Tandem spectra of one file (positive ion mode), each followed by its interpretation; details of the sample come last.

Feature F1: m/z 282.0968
s, >30%: [121.028 [C7H5O2+],165.018 [C8H5O4+]]
m, 5-30%: [65.041,72.083,97.028 [C5H5O2+],118.085,149.027,164.035 [C8H6NO3+],218.088,266.014]
Interpretation: Ion C13H16NO6+, likely [M+H]+ of C13H15NO6; structure open. RT = 599 s

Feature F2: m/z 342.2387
s, >30%: [70.068,229.155 [C11H21N2O3+]]
m, 5-30%: [86.098,183.150 [C10H19N2O+],211.144 [C11H19N2O2+],342.235 [C17H32N3O4+ (precursor)]]
w, <5%: [69.072,116.073,198.132]
Interpretation: Composition C17H32N3O4+; not identified further. Another ion of the same compound would help confirm this. RT = 599 s

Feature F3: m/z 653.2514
s, >30%: [653.254 [C29H38N6NaO10+ (precursor)]]
m, 5-30%: [244.129,338.202 [C12H28N5O6+],524.216]
w, <5%: [245.138,381.136,381.152,427.152,607.249 [C28H36N6NaO8+ (CH2O2 lost)],635.271]
Interpretation: Ion C29H38N6NaO10+, likely [M+Na]+ of C29H38N6O10; structure open. Likely class: Polypeptides. Another ion of the same compound would help confirm this. RT = 603 s

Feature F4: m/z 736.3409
s, >30%: [474.210,736.344 [C35H46N9O9+ (precursor)]]
m, 5-30%: [346.152,363.179,446.215]
w, <5%: [191.081 [C10H11N2O2+],249.102 [C16H13N2O+],266.124,397.221,719.324]
Interpretation: Ion C35H46N9O9+, likely [M+H]+ of C35H45N9O9; structure open. Likely class: Polypeptides. RT = 603 s

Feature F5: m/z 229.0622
s, >30%: [155.060 [C10H7N2+ (C2H2O3 lost)]]
m, 5-30%: [77.041,101.039 [C8H5+],128.049 [C9H6N+],183.053,211.047]
w, <5%: [91.059,103.053,201.055]
Interpretation: Ion C12H9N2O3+, likely [M+H]+ of C12H8N2O3; structure open. RT = 605 s

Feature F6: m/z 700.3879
s, >30%: [502.251 [C21H36N5O9+],700.380 [C31H54N7O11+ (precursor)]]
m, 5-30%: [155.081 [C7H11N2O2+],268.161 [C8H22N5O5+],369.211]
w, <5%: [235.094,240.171,351.197,466.318,484.230]
Interpretation: Ion C31H54N7O11+, likely [M+H]+ of C31H53N7O11; structure open. Likely class: Carboxylic acids and derivatives. RT = 605 s

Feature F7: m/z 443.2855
s, >30%: [229.155 [C11H21N2O3+]]
m, 5-30%: [70.067,86.099,187.143 [C9H19N2O2+],215.135,425.194]
w, <5%: [142.123 [C8H16NO+],183.149 [C10H19N2O+],328.192 [C20H26NO3+],425.278 [C21H37N4O5+ (H2O lost)]]
Interpretation: Ion C21H39N4O6+, likely [M+H]+ of C21H38N4O6; structure open. RT = 606 s

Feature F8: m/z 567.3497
s, >30%: [244.128,567.347 [C27H47N6O7+ (precursor)]]
m, 5-30%: [70.067,147.075,183.148 [C10H19N2O+],211.144 [C11H19N2O2+],227.103,357.207,454.263 [C21H36N5O6+]]
w, <5%: [130.050 [C5H8NO3+]]
Interpretation: Ion C27H47N6O7+, likely [M+H]+ of C27H46N6O7; structure open. RT = 607 s.
Candidates for C27H46N6O7 [M+H]+, with the chance of each: CCC(C)C(NC(=O)C1CCCN1)C(=O)NC(CC(C)C)C(=O)N1CCCC1C(=O)NC(CCC(N)=O)C(=O)O (in silico) 0.09; CC(C)CC(N)C(=O)N1CCCC1C(=O)NC(CC(C)C)C(=O)N1CCCC1C(=O)NC(CCC(N)=O)C(=O)O (in silico) 0.03; other 0.88

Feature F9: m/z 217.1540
s, >30%: [69.071 [C5H9+],86.097 [C5H12N+],143.117 [C7H15N2O+ (C3H6O2 lost)]]
m, 5-30%: [70.068,75.056 [C2H7N2O+],83.049 [C5H7O+],111.043,130.068,160.132 [C8H18NO2+ (C2H3NO lost)],199.111]
Interpretation: Ion C10H21N2O3+, likely [M+H]+ of C10H20N2O3; structure open. Likely class: Carboxylic acids and derivatives. RT = 610 s

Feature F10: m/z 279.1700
s, >30%: [120.082 [C8H10N+],149.024 [C8H5O3+]]
m, 5-30%: [77.040,103.055 [C8H7+],121.029 [C7H5O2+],201.044]
w, <5%: [65.042,86.098,91.056,93.071]
Interpretation: Ion C15H23N2O3+, likely [M+H]+ of C15H22N2O3; structure open. Likely class: Carboxylic acids and derivatives. RT = 611 s.
Candidates for C15H22N2O3 [M+H]+, with the chance of each: H-Leu-Phe-OH, CC(C)CC(N)C(=O)NC(Cc1ccccc1)C(=O)O 0.05; H-Phe-Leu-OH, CC(C)CC(NC(=O)C(N)Cc1ccccc1)C(=O)O 0.05; other 0.90

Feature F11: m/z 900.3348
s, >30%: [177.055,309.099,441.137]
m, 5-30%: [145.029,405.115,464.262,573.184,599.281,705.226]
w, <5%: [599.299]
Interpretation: No confident match or formula. RT = 612 s

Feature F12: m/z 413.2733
s, >30%: [229.153 [C11H21N2O3+]]
m, 5-30%: [70.066 [C4H8N+],86.099]
w, <5%: [185.131,215.123,251.136,300.194,342.236,378.244,395.303]
Interpretation: Ion C20H37N4O5+, likely [M+H]+ of C20H36N4O5; structure open. Likely class: Polypeptides. RT = 615 s

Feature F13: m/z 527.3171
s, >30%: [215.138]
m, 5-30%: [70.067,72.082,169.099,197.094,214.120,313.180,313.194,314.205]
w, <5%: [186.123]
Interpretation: No annotation. RT = 615 s

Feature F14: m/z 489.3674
s, >30%: [146.116,245.186 [C12H25N2O3+]]
m, 5-30%: [70.067,72.082,116.068,120.077 [C3H10N3O2+],136.077 [C8H10NO+],171.145,327.161,471.189]
Interpretation: Composition C24H49N4O6+; not identified further. Likely class: Carboxylic acids and derivatives. RT = 621 s

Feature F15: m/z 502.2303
s, >30%: [70.067,263.138 [C14H19N2O3+]]
m, 5-30%: [84.046,129.066 [C5H9N2O2+],212.101,240.097 [C10H14N3O4+],292.129 [C14H18N3O4+],502.227 [C24H32N5O7+ (precursor)]]
w, <5%: [195.075,217.134 [C13H17N2O+]]
Interpretation: Ion C24H32N5O7+, likely [M+H]+ of C24H31N5O7; structure open. Likely class: Polypeptides. RT = 621 s.
Candidates for C24H31N5O7 [M+H]+, with the chance of each: NC(=O)CCC(NC(=O)C1CCC(=O)N1)C(=O)N1CCCC1C(=O)NC(Cc1ccccc1)C(=O)O (in silico) 0.17; other 0.83

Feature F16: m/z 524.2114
s, >30%: [524.213 [C24H31N5NaO7+ (precursor)]]
m, 5-30%: [213.122,234.084,262.078,280.092,377.139]
w, <5%: [70.066 [C4H8N+],185.163,213.160 [C11H21N2O2+],285.122]
Interpretation: Ion C24H31N5NaO7+, likely [M+Na]+ of C24H31N5O7; structure open. RT = 621 s.
Candidates for C24H31N5O7 [M+Na]+, with the chance of each: NC(=O)CCC(NC(=O)C1CCC(=O)N1)C(=O)N1CCCC1C(=O)NC(Cc1ccccc1)C(=O)O (in silico) 0.11; other 0.89

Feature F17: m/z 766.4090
s, >30%: [244.128,395.228,523.286,766.408 [C34H56N9O11+ (precursor)]]
m, 5-30%: [86.097 [C5H12N+],147.077 [C5H11N2O3+],354.173,367.233,372.190,412.248]
Interpretation: Ion C34H56N9O11+, likely [M+H]+ of C34H55N9O11; structure open. Likely class: Polypeptides. RT = 623 s

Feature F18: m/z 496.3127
s, >30%: [70.068,169.134 [C9H17N2O+],197.130 [C10H17N2O2+],229.155 [C11H21N2O3+],268.166 [C13H22N3O3+],300.192 [C14H26N3O4+],496.313 [C24H42N5O6+ (precursor)]]
m, 5-30%: [169.101 [C13H13+],473.694,487.682]
Interpretation: Ion C24H42N5O6+, likely [M+H]+ of C24H41N5O6; structure open. Likely class: Polypeptides. RT = 626 s

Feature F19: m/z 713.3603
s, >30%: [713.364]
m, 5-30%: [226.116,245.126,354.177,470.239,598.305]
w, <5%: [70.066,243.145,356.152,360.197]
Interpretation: Unknown. RT = 629 s

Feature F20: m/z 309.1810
s, >30%: [136.074,145.028 [C9H5O2+],177.053 [C10H9O3+]]
m, 5-30%: [72.082,89.040,91.056,117.032 [C8H5O+],151.075 [C9H11O2+],193.086 [C11H13O3+],210.113 [C11H16NO3+ (C5H9NO lost)]]
Interpretation: Ion C16H25N2O4+, likely [M+H]+ of C16H24N2O4; structure open. RT = 630 s

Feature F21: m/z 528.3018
s, >30%: [86.097 [C5H12N+],143.118 [C7H15N2O+],227.102 [C10H15N2O4+],243.133,284.197 [C14H26N3O3+],413.240 [C19H33N4O6+]]
m, 5-30%: [171.112,245.113 [C10H17N2O5+],300.157,528.309 [C24H42N5O8+ (precursor)]]
Interpretation: Ion C24H42N5O8+, likely [M+H]+ of C24H41N5O8; structure open. RT = 630 s

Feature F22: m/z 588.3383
s, >30%: [213.123 [C10H17N2O3+]]
m, 5-30%: [70.067,136.076 [C8H10NO+],235.143,263.141]
w, <5%: [116.072 [C5H10NO2+],326.207 [C16H28N3O4+],360.202,376.219,570.237]
Interpretation: Ion C30H46N5O7+, likely [M+H]+ of C30H45N5O7; structure open. Likely class: Polypeptides. RT = 630 s.
Candidates for C30H45N5O7 [M+H]+, with the chance of each: CCC(C)C(NC(=O)C(NC(=O)C(N)Cc1ccc(O)cc1)C(C)C)C(=O)N1CCCC1C(=O)N1CCCC1C(=O)O (in silico) 0.14; CC(C)CC(NC(=O)C(NC(=O)C(N)Cc1ccc(O)cc1)C(C)C)C(=O)N1CCCC1C(=O)N1CCCC1C(=O)O (in silico) 0.07; other 0.79

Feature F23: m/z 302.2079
s, >30%: [86.097 [C5H12N+],143.118 [C7H15N2O+]]
m, 5-30%: [132.102 [C6H14NO2+],171.114 [C8H15N2O2+],189.122 [C8H17N2O3+]]
w, <5%: [284.128]
Interpretation: Ion C14H28N3O4+, likely [M+H]+ of C14H27N3O4; structure open. RT = 633 s.
Candidates for C14H27N3O4 [M+H]+, with the chance of each: CC(C)CC(N)C(=O)NCC(=O)NC(CC(C)C)C(=O)O 0.13; Leu-Gly-Ile, CCC(C)C(NC(=O)CNC(=O)C(N)CC(C)C)C(=O)O 0.08; Ile-Gly-Leu, CCC(C)C(N)C(=O)NCC(=O)NC(CC(C)C)C(=O)O 0.07; Ile-Gly-Ile, CCC(C)C(N)C(=O)NCC(=O)NC(C(=O)O)C(C)CC 0.05; other 0.67

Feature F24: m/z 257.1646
s, >30%: [257.164 [C16H21N2O+ (precursor)]]
m, 5-30%: [72.082 [C4H10N+],115.053 [C9H7+],185.068,199.085,213.100,225.137 [C15H17N2+ (CH4O lost)],227.120,241.134 [C15H17N2O+ (CH4 lost)],242.141 [C15H18N2O+•]]
Interpretation: Ion C16H21N2O+, likely [M+H]+ of C16H20N2O; structure open. RT = 634 s

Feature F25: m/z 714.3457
s, >30%: [360.191,714.341 [C34H48N7O10+ (precursor)]]
m, 5-30%: [263.138 [C14H19N2O3+],355.159,452.208]
w, <5%: [70.067,199.107 [C9H15N2O3+],208.110,226.116 [C5H16N5O5+],227.101]
Interpretation: Ion C34H48N7O10+, likely [M+H]+ of C34H47N7O10; structure open. RT = 636 s

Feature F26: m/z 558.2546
s, >30%: [203.104 [C8H15N2O4+],350.173,558.257 [C27H36N5O8+ (precursor)]]
m, 5-30%: [70.068,120.082 [C8H10N+],181.098 [C9H13N2O2+],217.137,245.131 [C19H17+],332.167 [C22H22NO2+],540.236]
Interpretation: Ion C27H36N5O8+, likely [M+H]+ of C27H35N5O8; structure open. RT = 636 s.
Candidates for C27H35N5O8 [M+H]+, with the chance of each: O=C1CCC(C(=O)N2CCCC2C(=O)NC(Cc2ccccc2)C(=O)N2CCCC2C(=O)NC(CO)C(=O)O)N1 (in silico) 0.17; other 0.83

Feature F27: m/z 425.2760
s, >30%: [70.068,169.133 [C9H17N2O+],197.129 [C10H17N2O2+],229.155 [C11H21N2O3+],310.215,425.274 [C21H37N4O5+ (precursor)]]
m, 5-30%: [86.098,116.070 [C5H10NO2+],183.150 [C10H19N2O+],211.145 [C11H19N2O2+]]
Interpretation: Ion C21H37N4O5+, likely [M+H]+ of C21H36N4O5; structure open. Likely class: Polypeptides. RT = 639 s

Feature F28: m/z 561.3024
s, >30%: [120.081 [C8H10N+],165.102 [C9H13N2O+],187.109 [C8H15N2O3+],276.135 [C14H18N3O3+],375.203 [C19H27N4O4+]]
m, 5-30%: [70.066 [C4H8N+],242.080,259.105,286.175,358.172 [C14H24N5O6+]]
Interpretation: Ion C27H41N6O7+, likely [M+H]+ of C27H40N6O7; structure open. RT = 644 s.
Candidates for C27H40N6O7 [M+H]+, with the chance of each: CC(NC(=O)C1CCCN1C(=O)C(NC(=O)C(CCC(N)=O)NC(=O)C(N)Cc1ccccc1)C(C)C)C(=O)O (in silico) 0.15; other 0.85

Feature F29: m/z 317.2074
s, >30%: [86.097 [C5H12N+],204.122 [C9H18NO4+]]
m, 5-30%: [69.072,199.187,227.174 [C12H23N2O2+ (C3H6O3 lost)]]
w, <5%: [82.066,136.030,149.095,199.178,203.075]
Interpretation: Ion C15H29N2O5+, likely [M+H]+ of C15H28N2O5; structure open. Likely class: Carboxylic acids and derivatives. RT = 645 s

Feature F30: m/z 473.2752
s, >30%: [213.123 [C10H17N2O3+]]
m, 5-30%: [70.066 [C4H8N+],116.070 [C5H10NO2+],120.082 [C8H10N+],132.100,215.137,233.165 [C14H21N2O+],245.119 [C15H17O3+],273.150 [C17H21O3+],283.070]
Interpretation: Ion C25H37N4O5+, likely [M+H]+ of C25H36N4O5; structure open. Likely class: Polypeptides. RT = 646 s.
Candidates for C25H36N4O5 [M+H]+, with the chance of each: Ile-Phe-Pro-Pro, CCC(C)C(N)C(=O)NC(Cc1ccccc1)C(=O)N1CCCC1C(=O)N1CCCC1C(=O)O 0.16; CCC(C)C(NC(=O)C(N)Cc1ccccc1)C(=O)N1CCCC1C(=O)N1CCCC1C(=O)O (in silico) 0.05; other 0.79

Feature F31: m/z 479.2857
s, >30%: [86.098,157.134 [C8H17N2O+],185.128 [C9H17N2O2+],295.165 [C15H23N2O4+],298.213 [C15H28N3O3+]]
m, 5-30%: [136.073 [C3H10N3O3+],165.055 [C9H9O3+],182.080 [C9H12NO3+],253.194 [C19H25+],479.285 [C24H39N4O6+ (precursor)]]
Interpretation: Ion C24H39N4O6+, likely [M+H]+ of C24H38N4O6; structure open. Likely class: Polypeptides. RT = 647 s.
Candidates for C24H38N4O6 [M+H]+, with the chance of each: CCC(C)C(NC(=O)C(C)N)C(=O)NC(C(=O)NC(Cc1ccc(O)cc1)C(=O)O)C(C)CC (in silico) 0.07; CCC(C)C(NC(=O)C(C)N)C(=O)NC(CC(C)C)C(=O)NC(Cc1ccc(O)cc1)C(=O)O (in silico) 0.03; other 0.90

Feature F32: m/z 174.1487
s, >30%: [69.071 [C5H9+],86.096 [C5H12N+ (C4H8O2 lost)]]
m, 5-30%: [56.052,57.061,58.066 [C3H8N+]]
Interpretation: Ion C9H20NO2+, likely [M+H]+ of C9H19NO2; structure open. Likely class: Carboxylic acids and derivatives. RT = 648 s.
Candidates for C9H19NO2 [M+H]+, with the chance of each: propan-2-yl (2S,3S)-2-amino-3-methylpentanoate, CCC(C)C(N)C(=O)OC(C)C 0.05; propyl (2S,3S)-2-amino-3-methylpentanoate, CCCOC(=O)C(N)C(C)CC 0.05; other 0.90

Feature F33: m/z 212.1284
s, >30%: [71.051,86.096 [C5H12N+],96.085,98.059 [C5H8NO+],99.047,110.060 [C6H8NO+],166.123 [C10H16NO+ (CH2O2 lost)],212.126 [C11H18NO3+ (precursor)]]
m, 5-30%: [82.068,91.053]
Interpretation: Composition C11H18NO3+; not identified further. RT = 648 s.
Candidates, with the chance of each: 4-methyl-2-(4-oxopentanoylamino)pentanoic acid, CC(=O)CCC(=O)NC(CC(C)C)C(=O)O as [M+H-H2O]+ 0.39; 4-methyl-2-(pent-4-ynoylamino)pentanoic acid, C#CCCC(=O)NC(CC(C)C)C(=O)O as [M+H]+ 0.03; other 0.58

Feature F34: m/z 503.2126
s, >30%: [70.068,245.114 [C10H17N2O5+]]
m, 5-30%: [120.082,227.106 [C15H15O2+],231.114 [C13H15N2O2+],356.161 [C19H22N3O4+],503.218 [C24H31N4O8+ (precursor)]]
w, <5%: [148.061,186.092,199.109]
Interpretation: Ion C24H31N4O8+, likely [M+H]+ of C24H30N4O8; structure open. RT = 649 s.
Candidates for C24H30N4O8 [M+H]+, with the chance of each: O=C(O)CCC(NC(=O)C1CCCN1C(=O)C(Cc1ccccc1)NC(=O)C1CCC(=O)N1)C(=O)O (in silico) 0.11; COC(=O)C(CC(=O)O)NC(=O)C1CCCN1C(=O)C(Cc1ccccc1)NC(=O)C1CCC(=O)N1 (in silico) 0.04; other 0.85

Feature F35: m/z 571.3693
s, >30%: [183.150 [C10H19N2O+],211.145 [C11H19N2O2+],342.240]
m, 5-30%: [70.068,229.155 [C11H21N2O3+],245.186 [C12H25N2O3+]]
Interpretation: Ion C28H51N4O8+, likely [M+H]+ of C28H50N4O8; structure open. RT = 649 s

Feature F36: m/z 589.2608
s, >30%: [263.140 [C14H19N2O3+],299.048,350.171 [C17H24N3O5+],571.253 [C27H35N6O8+ (H2O lost)]]
m, 5-30%: [70.067,157.098 [C7H13N2O2+],240.098 [C10H14N3O4+],327.132,345.055 [C10H11N5O9+•],543.166]
Interpretation: Ion C27H37N6O9+, likely [M+H]+ of C27H36N6O9; structure open. Likely class: Polypeptides. RT = 649 s.
Candidates for C27H36N6O9 [M+H]+, with the chance of each: NC(=O)CCC(NC(=O)C1CCC(=O)N1)C(=O)NC(CO)C(=O)N1CCCC1C(=O)NC(Cc1ccccc1)C(=O)O (in silico) 0.10; other 0.90

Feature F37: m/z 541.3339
s, >30%: [229.155 [C11H21N2O3+],309.149,313.189,343.197 [C15H27N4O5+],541.332 [C25H45N6O7+ (precursor)]]
m, 5-30%: [70.067,171.149 [C9H19N2O+],199.146 [C10H19N2O2+],267.132,453.237 [C21H33N4O7+ (C4H12N2 lost)]]
Interpretation: Ion C25H45N6O7+, likely [M+H]+ of C25H44N6O7; structure open. RT = 652 s

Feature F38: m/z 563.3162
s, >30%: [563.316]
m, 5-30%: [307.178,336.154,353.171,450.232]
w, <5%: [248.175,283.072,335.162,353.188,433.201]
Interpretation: Ion C25H44N6NaO7+, likely [M+Na]+ of C25H44N6O7; structure open. Another ion of the same compound would help confirm this. RT = 652 s

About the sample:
Source given for the study: vinegar
Acquired on: Agilent 5977B,  TripleTOF5600
Material: commercial vinegar
Project: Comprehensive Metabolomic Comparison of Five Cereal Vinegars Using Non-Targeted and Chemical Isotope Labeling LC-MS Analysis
